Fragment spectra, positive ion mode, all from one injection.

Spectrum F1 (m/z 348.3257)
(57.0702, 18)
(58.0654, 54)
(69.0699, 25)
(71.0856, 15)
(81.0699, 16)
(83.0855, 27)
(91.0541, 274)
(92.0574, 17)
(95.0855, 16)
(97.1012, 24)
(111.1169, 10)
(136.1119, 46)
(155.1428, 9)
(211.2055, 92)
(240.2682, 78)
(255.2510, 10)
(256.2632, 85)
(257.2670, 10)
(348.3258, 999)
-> Ion formula C23H42NO+; adduct and structure open. Likely class: Benzene and substituted derivatives. Estimated probability 1.00. Elutes at 344 s.
Fragment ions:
  m/z 348.3258 C23H42NO+ precursor
  m/z 256.2632 C16H34NO+ loss of C7H8
  m/z 240.2682 C16H34N+
  m/z 211.2055 C14H27O+
  m/z 136.1119 C9H14N+
  m/z 97.1012 C7H13+
  m/z 95.0855 C7H11+
  m/z 91.0541 C7H7+
  m/z 83.0855 C6H11+
  m/z 81.0699 C6H9+
  m/z 71.0856 C5H11+
  m/z 69.0699 C5H9+
  m/z 58.0654 C3H8N+
  m/z 57.0702 C4H9+

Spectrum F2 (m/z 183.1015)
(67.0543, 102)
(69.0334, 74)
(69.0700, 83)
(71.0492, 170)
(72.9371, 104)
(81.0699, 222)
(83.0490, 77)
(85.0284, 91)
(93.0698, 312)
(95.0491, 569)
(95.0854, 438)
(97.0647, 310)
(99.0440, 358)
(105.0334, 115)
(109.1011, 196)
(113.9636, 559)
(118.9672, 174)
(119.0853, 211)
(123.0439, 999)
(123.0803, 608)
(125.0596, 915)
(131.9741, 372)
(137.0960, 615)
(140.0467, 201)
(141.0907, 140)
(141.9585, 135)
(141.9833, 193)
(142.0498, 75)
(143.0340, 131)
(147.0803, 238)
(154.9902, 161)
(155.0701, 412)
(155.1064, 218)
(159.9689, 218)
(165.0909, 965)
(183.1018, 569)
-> Ion formula C10H15O3+; adduct and structure open. Estimated probability 1.00. Elutes at 344 s.
Fragment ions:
  m/z 183.1018 C10H15O3+ precursor
  m/z 165.0909 C10H13O2+ loss of H2O
  m/z 155.1064 C9H15O2+ loss of CO
  m/z 155.0701 C8H11O3+ loss of C2H4
  m/z 147.0803 C10H11O+ loss of 2 H2O
  m/z 141.0907 C8H13O2+ loss of C2H2O
  m/z 140.0467 C7H8O3+•
  m/z 137.0960 C9H13O+ loss of CH2O2
  m/z 125.0596 C7H9O2+ loss of C3H6O
  m/z 123.0803 C8H11O+ loss of C2H4O2
  m/z 123.0439 C7H7O2+ loss of C3H8O
  m/z 119.0853 C9H11+ loss of CH2O2 + H2O
  m/z 109.1011 C8H13+ loss of C2H2O3
  m/z 105.0334 C7H5O+ loss of C3H10O2
  m/z 99.0440 C5H7O2+ loss of C5H8O
  m/z 97.0647 C6H9O+ loss of C4H6O2
  m/z 95.0854 C7H11+ loss of C3H4O3
  m/z 95.0491 C6H7O+ loss of C4H8O2
  m/z 93.0698 C7H9+ loss of C3H6O3
  m/z 85.0284 C4H5O2+ loss of C6H10O
  m/z 83.0490 C5H7O+
  m/z 81.0699 C6H9+
  m/z 71.0492 C4H7O+
  m/z 69.0700 C5H9+
  m/z 69.0334 C4H5O+
  m/z 67.0543 C5H7+

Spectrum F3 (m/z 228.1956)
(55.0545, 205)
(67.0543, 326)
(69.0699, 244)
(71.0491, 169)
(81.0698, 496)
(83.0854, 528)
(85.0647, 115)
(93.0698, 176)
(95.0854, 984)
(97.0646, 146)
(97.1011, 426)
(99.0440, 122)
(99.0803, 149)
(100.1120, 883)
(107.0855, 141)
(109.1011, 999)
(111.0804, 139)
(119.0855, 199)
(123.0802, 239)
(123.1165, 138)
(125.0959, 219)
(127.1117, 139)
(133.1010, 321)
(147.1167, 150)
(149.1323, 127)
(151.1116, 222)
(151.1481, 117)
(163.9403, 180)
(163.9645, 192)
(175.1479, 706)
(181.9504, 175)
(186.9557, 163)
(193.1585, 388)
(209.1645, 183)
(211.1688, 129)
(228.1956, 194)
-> Ion formula C13H26NO2+; adduct and structure open. Estimated probability 1.00. Elutes at 349 s.
Fragment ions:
  m/z 228.1956 C13H26NO2+ precursor
  m/z 211.1688 C13H23O2+ loss of NH3
  m/z 193.1585 C13H21O+ loss of H2O + NH3
  m/z 175.1479 C13H19+ loss of 2 H2O + NH3
  m/z 151.1481 C11H19+ loss of C2H7NO2
  m/z 151.1116 C10H15O+ loss of C3H11NO
  m/z 149.1323 C11H17+ loss of C2H9NO2
  m/z 147.1167 C11H15+ loss of C2H11NO2
  m/z 133.1010 C10H13+ loss of C3H13NO2
  m/z 127.1117 C8H15O+
  m/z 125.0959 C8H13O+
  m/z 123.1165 C9H15+
  m/z 123.0802 C8H11O+
  m/z 119.0855 C9H11+
  m/z 111.0804 C7H11O+
  m/z 109.1011 C8H13+
  m/z 107.0855 C8H11+
  m/z 100.1120 C6H14N+
  m/z 99.0803 C6H11O+
  m/z 99.0440 C5H7O2+
  m/z 97.1011 C7H13+
  m/z 97.0646 C6H9O+
  m/z 95.0854 C7H11+
  m/z 93.0698 C7H9+
  m/z 85.0647 C5H9O+
  m/z 83.0854 C6H11+
  m/z 81.0698 C6H9+
  m/z 71.0491 C4H7O+
  m/z 69.0699 C5H9+
  m/z 67.0543 C5H7+
  m/z 55.0545 C4H7+

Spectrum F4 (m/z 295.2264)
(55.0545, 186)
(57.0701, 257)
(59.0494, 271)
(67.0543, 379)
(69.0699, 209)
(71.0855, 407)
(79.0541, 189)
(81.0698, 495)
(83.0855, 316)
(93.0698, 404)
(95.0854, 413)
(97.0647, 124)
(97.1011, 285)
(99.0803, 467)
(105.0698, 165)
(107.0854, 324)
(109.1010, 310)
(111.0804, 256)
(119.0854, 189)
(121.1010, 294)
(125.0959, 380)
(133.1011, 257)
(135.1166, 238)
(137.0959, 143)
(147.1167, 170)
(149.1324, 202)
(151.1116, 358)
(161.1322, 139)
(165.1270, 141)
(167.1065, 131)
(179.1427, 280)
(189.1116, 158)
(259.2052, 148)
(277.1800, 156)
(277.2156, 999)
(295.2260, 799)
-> Ion formula C18H31O3+; adduct and structure open. Estimated probability 1.00. Elutes at 352 s.
Fragment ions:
  m/z 295.2260 C18H31O3+ precursor
  m/z 277.2156 C18H29O2+ loss of H2O
  m/z 259.2052 C18H27O+ loss of 2 H2O
  m/z 179.1427 C12H19O+
  m/z 167.1065 C10H15O2+
  m/z 165.1270 C11H17O+
  m/z 161.1322 C12H17+
  m/z 151.1116 C10H15O+
  m/z 149.1324 C11H17+
  m/z 147.1167 C11H15+
  m/z 137.0959 C9H13O+
  m/z 135.1166 C10H15+
  m/z 133.1011 C10H13+
  m/z 125.0959 C8H13O+
  m/z 121.1010 C9H13+
  m/z 119.0854 C9H11+
  m/z 111.0804 C7H11O+
  m/z 109.1010 C8H13+
  m/z 107.0854 C8H11+
  m/z 105.0698 C8H9+
  m/z 99.0803 C6H11O+
  m/z 97.1011 C7H13+
  m/z 97.0647 C6H9O+
  m/z 95.0854 C7H11+
  m/z 93.0698 C7H9+
  m/z 83.0855 C6H11+
  m/z 81.0698 C6H9+
  m/z 79.0541 C6H7+
  m/z 71.0855 C5H11+
  m/z 69.0699 C5H9+
  m/z 67.0543 C5H7+
  m/z 59.0494 C3H7O+
  m/z 57.0701 C4H9+
  m/z 55.0545 C4H7+

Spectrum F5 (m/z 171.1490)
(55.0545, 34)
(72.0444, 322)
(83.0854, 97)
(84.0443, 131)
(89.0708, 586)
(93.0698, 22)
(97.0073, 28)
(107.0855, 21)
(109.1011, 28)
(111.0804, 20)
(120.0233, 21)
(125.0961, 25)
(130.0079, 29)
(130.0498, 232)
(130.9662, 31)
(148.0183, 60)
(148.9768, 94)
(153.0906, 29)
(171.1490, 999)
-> Likely formula C9H18N2O ([M+H]+, ion C9H19N2O+). Estimated probability 0.91. Elutes at 353 s.
Possible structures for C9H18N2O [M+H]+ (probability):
  3-Cyclohexyl-1,1-dimethylurea, CN(C)C(=O)NC1CCCCC1, p=0.14
  not listed, p=0.86
Fragment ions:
  m/z 171.1490 C9H19N2O+ precursor
  m/z 125.0961 C8H13O+ loss of CH6N2
  m/z 109.1011 C8H13+ loss of CH6N2O
  m/z 89.0708 C3H9N2O+ loss of C6H10
  m/z 84.0443 C4H6NO+ loss of C5H13N
  m/z 83.0854 C6H11+ loss of C3H8N2O
  m/z 72.0444 C3H6NO+ loss of C6H13N
  m/z 55.0545 C4H7+

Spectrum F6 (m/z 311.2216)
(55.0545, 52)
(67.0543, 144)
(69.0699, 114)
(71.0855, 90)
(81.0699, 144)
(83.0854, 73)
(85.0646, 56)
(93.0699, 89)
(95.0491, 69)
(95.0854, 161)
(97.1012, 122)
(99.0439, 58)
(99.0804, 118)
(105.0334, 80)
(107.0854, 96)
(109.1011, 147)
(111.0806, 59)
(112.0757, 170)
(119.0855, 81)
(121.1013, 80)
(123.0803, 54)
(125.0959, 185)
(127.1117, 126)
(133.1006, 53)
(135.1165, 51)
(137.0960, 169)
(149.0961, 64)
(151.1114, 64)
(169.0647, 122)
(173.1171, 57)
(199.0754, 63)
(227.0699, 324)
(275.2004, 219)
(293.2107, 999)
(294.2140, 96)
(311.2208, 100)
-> Ion formula C18H31O4+; adduct and structure open. Estimated probability 1.00. Elutes at 362 s.
Fragment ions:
  m/z 311.2208 C18H31O4+ precursor
  m/z 293.2107 C18H29O3+ loss of H2O
  m/z 275.2004 C18H27O2+ loss of 2 H2O
  m/z 173.1171 C9H17O3+
  m/z 151.1114 C10H15O+
  m/z 149.0961 C10H13O+
  m/z 137.0960 C9H13O+
  m/z 135.1165 C10H15+
  m/z 133.1006 C10H13+
  m/z 127.1117 C8H15O+
  m/z 125.0959 C8H13O+
  m/z 123.0803 C8H11O+
  m/z 121.1013 C9H13+
  m/z 119.0855 C9H11+
  m/z 111.0806 C7H11O+
  m/z 109.1011 C8H13+
  m/z 107.0854 C8H11+
  m/z 105.0334 C7H5O+
  m/z 99.0804 C6H11O+
  m/z 99.0439 C5H7O2+
  m/z 97.1012 C7H13+
  m/z 95.0854 C7H11+
  m/z 95.0491 C6H7O+
  m/z 93.0699 C7H9+
  m/z 85.0646 C5H9O+
  m/z 83.0854 C6H11+
  m/z 81.0699 C6H9+
  m/z 71.0855 C5H11+
  m/z 69.0699 C5H9+
  m/z 67.0543 C5H7+
  m/z 55.0545 C4H7+

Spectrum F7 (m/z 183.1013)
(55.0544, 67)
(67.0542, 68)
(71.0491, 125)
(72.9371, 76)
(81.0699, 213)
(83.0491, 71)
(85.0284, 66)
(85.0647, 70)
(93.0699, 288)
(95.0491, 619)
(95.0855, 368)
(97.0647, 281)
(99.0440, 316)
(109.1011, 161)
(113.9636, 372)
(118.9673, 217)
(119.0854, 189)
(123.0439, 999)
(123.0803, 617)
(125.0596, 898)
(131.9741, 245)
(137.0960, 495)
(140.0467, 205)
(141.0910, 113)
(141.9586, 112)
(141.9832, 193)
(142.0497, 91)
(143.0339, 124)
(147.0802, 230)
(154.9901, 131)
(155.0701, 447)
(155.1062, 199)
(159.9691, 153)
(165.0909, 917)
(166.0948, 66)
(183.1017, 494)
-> Likely formula C10H14O3 ([M+H]+, ion C10H15O3+). Estimated probability 0.91. Elutes at 363 s.
Fragment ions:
  m/z 183.1017 C10H15O3+ precursor
  m/z 165.0909 C10H13O2+ loss of H2O
  m/z 155.1062 C9H15O2+ loss of CO
  m/z 155.0701 C8H11O3+ loss of C2H4
  m/z 147.0802 C10H11O+ loss of 2 H2O
  m/z 141.0910 C8H13O2+ loss of C2H2O
  m/z 140.0467 C7H8O3+•
  m/z 137.0960 C9H13O+ loss of CH2O2
  m/z 125.0596 C7H9O2+ loss of C3H6O
  m/z 123.0803 C8H11O+ loss of C2H4O2
  m/z 123.0439 C7H7O2+ loss of C3H8O
  m/z 119.0854 C9H11+ loss of CH2O2 + H2O
  m/z 109.1011 C8H13+ loss of C2H2O3
  m/z 99.0440 C5H7O2+ loss of C5H8O
  m/z 97.0647 C6H9O+ loss of C4H6O2
  m/z 95.0855 C7H11+ loss of C3H4O3
  m/z 95.0491 C6H7O+ loss of C4H8O2
  m/z 93.0699 C7H9+ loss of C3H6O3
  m/z 85.0647 C5H9O+ loss of C5H6O2
  m/z 85.0284 C4H5O2+ loss of C6H10O
  m/z 83.0491 C5H7O+
  m/z 81.0699 C6H9+
  m/z 71.0491 C4H7O+
  m/z 67.0542 C5H7+
  m/z 55.0544 C4H7+

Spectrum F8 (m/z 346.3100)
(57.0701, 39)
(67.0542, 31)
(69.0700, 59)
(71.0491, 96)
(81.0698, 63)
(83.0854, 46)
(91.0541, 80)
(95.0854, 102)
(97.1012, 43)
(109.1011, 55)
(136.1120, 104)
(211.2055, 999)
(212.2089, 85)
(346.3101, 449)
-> Best ion formula, uncertain: C23H40NO+. Estimated probability 0.74. Elutes at 370 s.
Possible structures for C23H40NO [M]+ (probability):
  CCCCCCCCCCC(=O)CCC[N+](C)(C)Cc1ccccc1 (in silico), p=0.22
  not listed, p=0.78
Fragment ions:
  m/z 346.3101 C23H40NO+ precursor
  m/z 211.2055 C14H27O+
  m/z 136.1120 C9H14N+
  m/z 109.1011 C8H13+
  m/z 97.1012 C7H13+
  m/z 95.0854 C7H11+
  m/z 91.0541 C7H7+
  m/z 83.0854 C6H11+
  m/z 81.0698 C6H9+
  m/z 71.0491 C4H7O+
  m/z 69.0700 C5H9+

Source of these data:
Source given for the study: built environment
Acquired on: Q Exactive
Study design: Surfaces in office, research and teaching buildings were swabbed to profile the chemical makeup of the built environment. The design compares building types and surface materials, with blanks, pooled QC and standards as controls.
Method: C18 positive ESI Q Exactive Plus
Material: cloth surface swab
Extract: 50% ethanol
Surface location: floor_office
Setting: research building
Dataset: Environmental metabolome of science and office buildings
Tags: built environment
Repository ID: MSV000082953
